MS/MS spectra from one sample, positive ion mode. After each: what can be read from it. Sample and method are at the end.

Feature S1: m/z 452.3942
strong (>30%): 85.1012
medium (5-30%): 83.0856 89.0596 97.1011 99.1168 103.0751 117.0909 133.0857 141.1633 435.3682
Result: Assigned ions: 435.3682 C24H51O6+, 117.0909 C6H13O2+, 99.1168 C7H15+, 85.1012 C6H13+. C24H54NO6+; most likely C24H50O6 as [M+NH4]+. No structure assigned. Class: Organooxygen compounds. Estimated probability 0.99. RT = 7.3 min.
Chance of each structure for C24H50O6 [M+NH4]+: 0.07 CCCCCCCCCCOCC(C)OCC(C)OCC(C)OCC(C)OCCO (in silico) | 0.07 CCCCCCCCCCOCC(C)OCC(C)OCC(C)OCCOCCOC (in silico) | 0.86 other

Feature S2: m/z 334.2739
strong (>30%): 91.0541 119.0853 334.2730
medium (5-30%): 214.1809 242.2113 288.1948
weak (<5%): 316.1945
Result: Fragments: 242.2113 C14H28NO2+, 214.1809 C12H24NO2+, 119.0853 C9H11+, 91.0541 C7H7+. C21H36NO2+; most likely C21H36NO2 as [M]+. No structure assigned. Estimated probability 0.82. RT = 4.2 min.
Chance of each structure for C21H36NO2 [M]+: 0.12 C[N+](C)(CCCCCCCCCCCC(=O)O)Cc1ccccc1 (in silico) | 0.04 CCc1ccc(C[N+](C)(C)CCCCCCCCCC(=O)O)cc1 (in silico) | 0.84 other

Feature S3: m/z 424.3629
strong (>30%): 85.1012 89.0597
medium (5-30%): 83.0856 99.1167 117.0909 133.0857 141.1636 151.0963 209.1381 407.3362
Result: C22H50NO6+; most likely C22H46O6 as [M+NH4]+. No structure assigned. Estimated probability 0.98. RT = 6.6 min.
Chance of each structure for C22H46O6 [M+NH4]+: 0.17 CCCCCCCCCCOCC(C)OCC(C)OCCOCCOCCO (in silico) | 0.83 other

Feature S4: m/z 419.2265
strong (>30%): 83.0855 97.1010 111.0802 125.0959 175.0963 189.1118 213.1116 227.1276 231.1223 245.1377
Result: Tentative composition C20H35O9+. This ion alone may not settle the call. Estimated probability 0.70. RT = 4.1 min

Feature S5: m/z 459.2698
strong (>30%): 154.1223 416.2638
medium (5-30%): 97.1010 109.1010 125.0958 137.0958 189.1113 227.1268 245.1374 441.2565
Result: C22H39N2O8+; most likely C22H38N2O8 as [M+H]+. No structure assigned. Estimated probability 0.92. RT = 3.8 min

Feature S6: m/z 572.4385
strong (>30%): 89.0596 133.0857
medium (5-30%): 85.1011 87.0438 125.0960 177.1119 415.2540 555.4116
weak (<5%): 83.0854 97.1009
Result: Fragments: 133.0857 C6H13O3+, 89.0596 C4H9O2+, 85.1011 C6H13+. C28H62NO10+; most likely C28H58O10 as [M+NH4]+. No structure assigned. Class: Organooxygen compounds. Estimated probability 0.96. RT = 5.9 min.
Chance of each structure for C28H58O10 [M+NH4]+: 0.46 CCCCCCCCCCOCCOCCOCCOCCOCCOCCOCCOCCOCCO | 0.05 CC(C)CCCCCCCOCCOCCOCCOCCOCCOCCOCCOCCOCCO | 0.49 other

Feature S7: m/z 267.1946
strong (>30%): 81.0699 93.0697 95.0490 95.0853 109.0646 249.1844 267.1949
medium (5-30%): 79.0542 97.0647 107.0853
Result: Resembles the [M+H]+ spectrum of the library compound (CC1=C(CCC(C)CC(=O)O)C2(C)CCCC(C)(C)C2C(=O)C1, m/z 321.2424); the precursor differs by -C4H6. So [M+H]+ of C16H26O3. The link is tentative. RT = 4.8 min

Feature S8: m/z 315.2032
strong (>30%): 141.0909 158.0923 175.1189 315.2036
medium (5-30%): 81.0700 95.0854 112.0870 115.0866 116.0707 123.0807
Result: C14H27N4O4+; most likely C14H26N4O4 as [M+H]+. No structure assigned. Estimated probability 0.76. RT = 2.3 min

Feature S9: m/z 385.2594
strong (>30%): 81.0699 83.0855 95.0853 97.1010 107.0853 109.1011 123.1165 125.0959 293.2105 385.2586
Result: Tentative composition C21H37O6+. Estimated probability 0.70. RT = 4.6 min

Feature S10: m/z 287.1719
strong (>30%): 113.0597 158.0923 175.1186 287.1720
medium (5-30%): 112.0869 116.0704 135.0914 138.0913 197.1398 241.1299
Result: Main product ions: 175.1186 C6H15N4O2+, 158.0923 C6H12N3O2+, 116.0704 C5H10NO2+, 113.0597 C6H9O2+. C12H23N4O4+; most likely C12H22N4O4 as [M+H]+. No structure assigned. Estimated probability 0.76. RT = 0.5 min

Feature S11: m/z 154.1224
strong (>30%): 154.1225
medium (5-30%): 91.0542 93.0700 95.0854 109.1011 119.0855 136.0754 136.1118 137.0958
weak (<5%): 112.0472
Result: Ion formula C9H16NO+; adduct and structure open. Estimated probability 0.99. RT = 2.6 min

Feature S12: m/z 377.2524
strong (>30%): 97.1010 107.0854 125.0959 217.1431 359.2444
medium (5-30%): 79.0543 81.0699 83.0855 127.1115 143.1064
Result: Formula C19H36O7 ([M+H]+), rings plus double bonds: 2. No structure assigned. RT = 4.0 min

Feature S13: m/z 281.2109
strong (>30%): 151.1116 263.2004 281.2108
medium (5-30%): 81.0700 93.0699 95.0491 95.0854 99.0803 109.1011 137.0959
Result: Fragments: 263.2004 C17H27O2+, 151.1116 C10H15O+, 109.1011 C8H13+, 99.0803 C6H11O+, 95.0854 C7H11+, 93.0699 C7H9+. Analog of FA 18:3;O; mass difference -14.0157, -CH2. That gives C17H28O3 ([M+H]+). Treat the relationship as a lead only. RT = 6.4 min

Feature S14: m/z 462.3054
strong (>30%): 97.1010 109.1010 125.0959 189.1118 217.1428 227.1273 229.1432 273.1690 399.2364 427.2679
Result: C23H44NO8+; most likely C23H40O8 as [M+NH4]+. No structure assigned. Estimated probability 0.80. RT = 5.6 min

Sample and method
Study organism: Homo sapiens
Mass spectrometer: Q Exactive
Study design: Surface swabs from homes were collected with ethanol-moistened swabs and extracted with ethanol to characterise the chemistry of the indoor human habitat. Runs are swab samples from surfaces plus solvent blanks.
Setting: house
Material: surface swab
Extract: ethanol
Data set: Homechem LCMS data
Keywords: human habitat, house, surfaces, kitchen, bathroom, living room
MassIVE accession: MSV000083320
